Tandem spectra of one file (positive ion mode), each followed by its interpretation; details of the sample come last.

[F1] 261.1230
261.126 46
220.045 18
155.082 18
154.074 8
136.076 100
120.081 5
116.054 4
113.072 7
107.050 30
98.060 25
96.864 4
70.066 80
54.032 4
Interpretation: Putatively cyclo(tyrosyl-prolyl) (C14H16N2O3, [M+H]+): O=C1C(Cc2ccc(O)cc2)N=C(O)C2CCCN12. It comes off at 4.7 min.
Annotated peaks: m/z 261.126 C14H17N2O3+ (precursor); m/z 155.082 C7H11N2O2+ from *C1N=C(O)C2CCCN2C1=O; m/z 136.076 C8H10NO+ tyrosine immonium; m/z 113.072 C5H9N2O+; m/z 107.050 C7H7O+ hydroxybenzyl; m/z 98.060 C5H8NO+; m/z 70.066 C4H8N+ pyrrolinium (proline/pyrrolidine immonium)

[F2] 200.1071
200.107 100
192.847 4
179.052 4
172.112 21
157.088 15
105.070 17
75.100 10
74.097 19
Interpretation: The ion is C13H14NO+. Estimated probability 1.00. It comes off at 4.8 min.
Annotated peaks: m/z 200.107 C13H14NO+ (precursor); m/z 172.112 C12H14N+; m/z 157.088 C11H11N+•; m/z 105.070 C8H9+
Chance of each structure for C13H13NO [M+H]+: 13% 1-(2,6-dimethylphenyl)pyrrole-2-carbaldehyde, Cc1cccc(C)c1-n1cccc1C=O; 6% 1-(2,3-dimethylphenyl)pyrrole-2-carbaldehyde, Cc1cccc(-n2cccc2C=O)c1C; 81% something else

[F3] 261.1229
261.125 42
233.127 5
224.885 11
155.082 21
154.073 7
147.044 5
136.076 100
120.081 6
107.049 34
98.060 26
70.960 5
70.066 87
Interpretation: [M+H]+ of cyclo(tyrosyl-prolyl) (C14H16N2O3); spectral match. O=C1C(Cc2ccc(O)cc2)N=C(O)C2CCCN12. It comes off at 4.8 min.
Annotated peaks: m/z 261.125 C14H17N2O3+ (precursor); m/z 155.082 C7H11N2O2+ from *C1N=C(O)C2CCCN2C1=O; m/z 147.044 C9H7O2+; m/z 136.076 C8H10NO+ tyrosine immonium; m/z 107.049 C7H7O+ hydroxybenzyl; m/z 98.060 C5H8NO+; m/z 70.066 C4H8N+ pyrrolinium (proline/pyrrolidine immonium)

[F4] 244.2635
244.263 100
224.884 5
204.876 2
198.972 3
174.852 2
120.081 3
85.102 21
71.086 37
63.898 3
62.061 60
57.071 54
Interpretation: Likely formula C15H33NO ([M+H]+, ion C15H34NO+). Estimated probability 0.99. It comes off at 4.9 min.
Annotated peaks: m/z 244.263 C15H34NO+ (precursor); m/z 85.102 C6H13+; m/z 71.086 C5H11+; m/z 62.061 C2H8NO+; m/z 57.071 C4H9+
Chance of each structure for C15H33NO [M+H]+: 16% 2-(tridecan-2-ylamino)ethanol, CCCCCCCCCCCC(C)NCCO; 84% something else

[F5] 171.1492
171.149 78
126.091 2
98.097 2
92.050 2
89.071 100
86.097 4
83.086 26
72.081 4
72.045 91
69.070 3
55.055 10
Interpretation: Likely formula C9H18N2O ([M+H]+, ion C9H19N2O+). Estimated probability 0.94. It comes off at 4.9 min.
Annotated peaks: m/z 171.149 C9H19N2O+ (precursor); m/z 89.071 C3H9N2O+; m/z 83.086 C6H11+; m/z 72.045 C3H6NO+; m/z 55.055 C4H7+
Chance of each structure for C9H18N2O [M+H]+: 38% 3-Cyclohexyl-1,1-dimethylurea, CN(C)C(=O)NC1CCCCC1; 62% something else

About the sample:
Source: Escherichia coli
Mass spectrometer: Q Exactive HF
Preparation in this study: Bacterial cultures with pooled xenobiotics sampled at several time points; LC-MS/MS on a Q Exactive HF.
This injection: method: Q Exactive HF; time: time point 9
Study: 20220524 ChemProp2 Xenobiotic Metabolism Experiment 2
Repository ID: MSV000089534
